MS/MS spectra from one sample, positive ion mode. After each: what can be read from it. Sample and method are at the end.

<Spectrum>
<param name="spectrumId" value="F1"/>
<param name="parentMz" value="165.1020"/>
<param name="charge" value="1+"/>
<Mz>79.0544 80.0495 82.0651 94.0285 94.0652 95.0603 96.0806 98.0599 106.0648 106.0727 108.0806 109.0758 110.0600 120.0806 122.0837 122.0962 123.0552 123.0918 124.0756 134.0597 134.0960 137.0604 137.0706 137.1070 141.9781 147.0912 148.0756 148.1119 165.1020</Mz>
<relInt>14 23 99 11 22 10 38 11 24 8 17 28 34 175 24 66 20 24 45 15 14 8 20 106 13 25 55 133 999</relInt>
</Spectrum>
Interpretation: The ion is C9H13N2O+. It comes off at 1.5 min.

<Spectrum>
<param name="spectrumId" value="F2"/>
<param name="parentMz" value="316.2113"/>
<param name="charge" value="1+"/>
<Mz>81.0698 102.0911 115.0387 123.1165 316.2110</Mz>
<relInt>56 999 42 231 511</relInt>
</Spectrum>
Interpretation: Likely formula C16H29NO5 ([M+H]+, ion C16H30NO5+). Class: Fatty Acyls. It comes off at 1.7 min.
Structure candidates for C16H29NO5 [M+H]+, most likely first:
COC(=O)CCC(=O)OCCN1C(C)(C)CC(O)CC1(C)C, p=0.11
CC1(C)CC(OC(=O)CCCC(=O)O)CC(C)(C)N1CCO (in silico), p=0.03
COC(=O)CCC(=O)OC1CC(C)(C)N(CCO)C(C)(C)C1 (in silico), p=0.03
something else, p=0.83

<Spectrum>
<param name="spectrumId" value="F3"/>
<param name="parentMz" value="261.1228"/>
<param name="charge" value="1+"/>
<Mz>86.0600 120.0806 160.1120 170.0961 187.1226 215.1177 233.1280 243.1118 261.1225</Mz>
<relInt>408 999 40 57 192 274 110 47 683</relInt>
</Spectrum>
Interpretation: C14H16N2O3, [M+H]+: cyclo(-L-Phe-D-6-Hyp) or an isomer (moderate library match). O=C1C(Cc2ccccc2)NC(=O)C2(O)CCCN12. Belongs to Carboxylic acids and derivatives. It comes off at 1.8 min.

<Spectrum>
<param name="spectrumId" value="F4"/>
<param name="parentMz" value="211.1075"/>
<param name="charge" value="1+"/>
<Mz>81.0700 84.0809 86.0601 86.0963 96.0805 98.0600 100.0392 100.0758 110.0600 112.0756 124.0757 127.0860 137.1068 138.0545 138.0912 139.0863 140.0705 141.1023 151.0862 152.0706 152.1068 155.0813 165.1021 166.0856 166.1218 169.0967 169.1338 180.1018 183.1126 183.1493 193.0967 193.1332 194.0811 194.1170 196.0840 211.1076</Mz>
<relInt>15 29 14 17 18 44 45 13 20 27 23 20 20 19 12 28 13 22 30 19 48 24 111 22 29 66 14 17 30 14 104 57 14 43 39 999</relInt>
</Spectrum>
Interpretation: The ion is C10H15N2O3+. It comes off at 1.8 min.

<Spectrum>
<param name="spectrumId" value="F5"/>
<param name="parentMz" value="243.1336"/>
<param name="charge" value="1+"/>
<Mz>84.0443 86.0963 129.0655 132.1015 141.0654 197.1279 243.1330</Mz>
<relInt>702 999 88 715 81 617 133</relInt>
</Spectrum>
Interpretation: The ion is C11H19N2O4+. Class: Carboxylic acids and derivatives. It comes off at 1.8 min.

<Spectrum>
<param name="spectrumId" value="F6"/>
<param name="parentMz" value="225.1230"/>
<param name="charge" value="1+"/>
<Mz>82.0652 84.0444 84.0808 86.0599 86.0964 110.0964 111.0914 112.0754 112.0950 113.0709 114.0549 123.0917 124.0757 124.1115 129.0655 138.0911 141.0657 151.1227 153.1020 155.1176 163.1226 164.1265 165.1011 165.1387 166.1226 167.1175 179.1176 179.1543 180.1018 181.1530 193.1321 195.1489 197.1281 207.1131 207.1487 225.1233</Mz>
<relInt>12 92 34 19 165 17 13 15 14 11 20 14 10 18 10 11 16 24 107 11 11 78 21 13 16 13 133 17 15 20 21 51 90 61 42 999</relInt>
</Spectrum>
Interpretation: Tentative composition C11H17N2O3+. It comes off at 1.9 min.

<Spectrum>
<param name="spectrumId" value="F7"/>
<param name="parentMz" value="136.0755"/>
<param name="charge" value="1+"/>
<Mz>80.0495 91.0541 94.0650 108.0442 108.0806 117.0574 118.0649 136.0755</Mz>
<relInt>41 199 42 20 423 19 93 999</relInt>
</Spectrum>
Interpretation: The ion is C8H10NO+. It comes off at 2.0 min.

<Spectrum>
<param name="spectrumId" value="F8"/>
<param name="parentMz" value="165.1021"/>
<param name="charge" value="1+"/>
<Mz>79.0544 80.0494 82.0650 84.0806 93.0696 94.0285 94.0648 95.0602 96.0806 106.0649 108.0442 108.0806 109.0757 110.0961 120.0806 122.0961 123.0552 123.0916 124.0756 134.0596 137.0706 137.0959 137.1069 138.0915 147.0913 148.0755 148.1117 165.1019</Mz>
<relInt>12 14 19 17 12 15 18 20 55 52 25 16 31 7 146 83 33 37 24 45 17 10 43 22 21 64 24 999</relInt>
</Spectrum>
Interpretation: The ion is C9H13N2O+. It comes off at 2.0 min.

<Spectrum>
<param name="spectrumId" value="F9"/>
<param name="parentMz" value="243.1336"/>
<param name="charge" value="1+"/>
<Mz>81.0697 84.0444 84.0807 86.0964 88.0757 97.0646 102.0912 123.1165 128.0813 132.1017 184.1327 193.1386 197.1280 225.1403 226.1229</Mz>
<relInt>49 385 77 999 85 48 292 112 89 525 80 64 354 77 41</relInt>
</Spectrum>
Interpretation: The ion is C11H19N2O4+. Class: Carboxylic acids and derivatives. It comes off at 2.0 min.
Structure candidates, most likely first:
Pyroglutamylleucine, CC(C)CC(NC(=O)C1CCC(=O)N1)C(=O)O as [M+H]+, p=0.22
CC(C)CC1NC(=O)C(CCC(=O)O)NC1=O as [M+H]+, p=0.11
Glu-Leu, CC(C)CC(NC(=O)C(N)CCC(=O)O)C(=O)O as [M+H-H2O]+, p=0.06
PyroglutamylIsoleucine, CCC(C)C(NC(=O)C1CCC(=O)N1)C(=O)O as [M+H]+, p=0.04
something else, p=0.57

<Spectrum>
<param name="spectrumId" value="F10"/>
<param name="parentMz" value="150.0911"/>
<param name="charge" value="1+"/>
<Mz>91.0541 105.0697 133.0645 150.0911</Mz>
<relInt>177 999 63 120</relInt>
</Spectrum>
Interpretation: The ion is C9H12NO+. Class: Benzene and substituted derivatives. It comes off at 2.1 min.

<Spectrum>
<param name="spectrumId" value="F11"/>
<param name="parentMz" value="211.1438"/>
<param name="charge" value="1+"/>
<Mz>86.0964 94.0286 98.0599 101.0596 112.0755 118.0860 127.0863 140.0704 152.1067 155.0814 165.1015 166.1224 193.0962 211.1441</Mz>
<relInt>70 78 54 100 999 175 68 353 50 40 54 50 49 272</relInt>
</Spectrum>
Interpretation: Likely formula C11H18N2O2 ([M+H]+, ion C11H19N2O2+). It comes off at 2.2 min.
Structure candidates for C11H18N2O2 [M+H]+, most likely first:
Cyclo(proline-leucine), CC(C)CC1NC(=O)C2CCCN2C1=O, p=0.14
3-methyl-N-(2-oxoazepan-3-yl)but-2-enamide, CC(C)=CC(=O)NC1CCCCNC1=O, p=0.04
something else, p=0.82

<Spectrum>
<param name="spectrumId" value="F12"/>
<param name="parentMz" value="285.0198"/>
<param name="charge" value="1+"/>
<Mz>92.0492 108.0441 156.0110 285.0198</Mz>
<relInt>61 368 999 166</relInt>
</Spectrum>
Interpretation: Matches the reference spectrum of Sulfachloropyridazine. Formula C10H9ClN4O2S, ion [M+H]+, structure Nc1ccc(S(=O)(=O)Nc2ccc(Cl)nn2)cc1. Belongs to Benzenoids > Benzene and substituted derivatives. It comes off at 2.2 min.

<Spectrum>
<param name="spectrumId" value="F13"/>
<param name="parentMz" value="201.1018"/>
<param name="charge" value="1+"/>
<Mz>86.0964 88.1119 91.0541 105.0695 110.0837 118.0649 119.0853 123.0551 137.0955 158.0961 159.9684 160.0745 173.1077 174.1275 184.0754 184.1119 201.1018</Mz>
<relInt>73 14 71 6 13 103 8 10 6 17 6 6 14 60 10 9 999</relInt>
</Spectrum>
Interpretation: Likely formula C12H12N2O ([M+H]+, ion C12H13N2O+). It comes off at 2.4 min.

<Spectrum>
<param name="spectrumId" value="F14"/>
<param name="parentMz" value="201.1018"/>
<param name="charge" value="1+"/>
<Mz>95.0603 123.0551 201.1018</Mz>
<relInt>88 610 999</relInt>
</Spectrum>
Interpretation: Likely formula C12H12N2O ([M+H]+, ion C12H13N2O+). It comes off at 2.6 min.
Structure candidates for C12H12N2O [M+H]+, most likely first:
3-benzyl-5-methyl-1H-pyrazin-2-one, Cc1c[nH]c(=O)c(Cc2ccccc2)n1, p=0.19
Cc1cnc(Cc2ccccc2)c(=O)[nH]1 (in silico), p=0.04
something else, p=0.77

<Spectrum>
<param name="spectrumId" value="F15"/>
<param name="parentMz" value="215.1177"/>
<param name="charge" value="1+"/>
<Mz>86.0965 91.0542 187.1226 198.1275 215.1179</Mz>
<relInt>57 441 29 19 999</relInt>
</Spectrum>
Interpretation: Likely formula C13H14N2O ([M+H]+, ion C13H15N2O+). It comes off at 2.7 min.

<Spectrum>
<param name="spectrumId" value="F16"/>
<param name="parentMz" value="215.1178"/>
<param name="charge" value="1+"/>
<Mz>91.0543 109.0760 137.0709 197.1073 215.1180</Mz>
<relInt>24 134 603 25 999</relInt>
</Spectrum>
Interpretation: Likely formula C13H14N2O ([M+H]+, ion C13H15N2O+). It comes off at 2.8 min.
Structure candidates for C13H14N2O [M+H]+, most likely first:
Butrepyrazinone, Cc1nc(Cc2ccccc2)c(=O)[nH]c1C, p=0.36
6-benzyl-3,5-dimethyl-1H-pyrazin-2-one, Cc1nc(C)c(=O)[nH]c1Cc1ccccc1, p=0.04
something else, p=0.60

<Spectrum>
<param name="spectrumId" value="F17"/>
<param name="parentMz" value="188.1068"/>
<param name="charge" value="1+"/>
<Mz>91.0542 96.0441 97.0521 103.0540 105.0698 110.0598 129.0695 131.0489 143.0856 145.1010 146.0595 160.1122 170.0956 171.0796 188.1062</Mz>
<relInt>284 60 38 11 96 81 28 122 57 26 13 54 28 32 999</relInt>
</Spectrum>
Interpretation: The ion is C12H14NO+. It comes off at 3.0 min.

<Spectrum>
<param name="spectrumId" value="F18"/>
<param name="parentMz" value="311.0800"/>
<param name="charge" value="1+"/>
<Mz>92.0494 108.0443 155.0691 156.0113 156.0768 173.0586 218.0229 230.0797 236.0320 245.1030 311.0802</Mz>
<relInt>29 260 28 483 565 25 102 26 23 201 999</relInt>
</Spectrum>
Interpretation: C12H14N4O4S, seen as [M+H]+. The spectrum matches Sulfadimethoxine, COc1cc(NS(=O)(=O)c2ccc(N)cc2)nc(OC)n1 (MSI level 2). (Benzenoids / Benzene and substituted derivatives). It comes off at 3.0 min.

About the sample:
Species: Homo sapiens
Instrument: Q Exactive
Extract: methanol-water (1:1)
Clinical group: no disease reported
Material: tooth powder
Method: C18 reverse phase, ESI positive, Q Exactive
Data set: phase2 1000 teeth
Accession: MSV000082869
